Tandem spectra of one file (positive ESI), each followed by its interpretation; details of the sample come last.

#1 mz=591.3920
major: 151.077 [C9H11O2+] 175.075 [C11H11O2+] 191.106 [C12H15O2+] 217.090
minor: 141.022 152.079 176.083 177.095 191.076 205.124 [C13H17O2+]
-> Composition C34H55O8+; not identified further. Estimated probability 0.95. tR 442 s.

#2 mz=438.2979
major: 266.283 [C18H36N+] 267.286 284.294 [C18H38NO+]
minor: 98.984 [H4O4P+] 155.009
-> [M+H]+ of C21H44NO6P. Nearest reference: LPE O-16:1; the fit is partial. tR 406 s.

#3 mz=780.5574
major: 184.072 [C5H15NO4P+] 403.282 [C25H39O4+] 404.284
-> [M+H]+ of PC 36:5, C44H78NO8P. Estimated probability 0.94. tR 483 s.

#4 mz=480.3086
major: 93.071 [C7H9+] 135.117 [C10H15+] 149.138 265.254 [C18H33O+] 339.289 [C21H39O3+] 340.300
minor: 95.089 191.152 308.299 341.289
-> Composition C23H47NO7P+; not identified further. Likely class: Glycerophospholipids. Estimated probability 0.99. tR 400 s.

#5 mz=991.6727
major: 184.074 [C5H15NO4P+] 496.341 497.345 991.679 [C48H101N2O14P2+ precursor]
minor: 185.078 498.343
-> Composition C48H101N2O14P2+; not identified further. Likely class: Glycerophospholipids. Estimated probability 0.98. tR 395 s.

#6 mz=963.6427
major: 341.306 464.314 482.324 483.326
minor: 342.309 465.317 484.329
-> Composition C46H97N2O14P2+; not identified further. Likely class: Glycerophospholipids. Estimated probability 0.95. tR 433 s.

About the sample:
Species: Mus musculus
Instrument: maXis
Extract: methanol-water (7:3)
Method: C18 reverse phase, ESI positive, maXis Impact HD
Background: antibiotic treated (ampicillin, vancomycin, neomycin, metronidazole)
Health: healthy
Data set: Antibiotic Mice All Tissue
Keywords: Antibiotics, Bile Acids, Mice tissue
Accession: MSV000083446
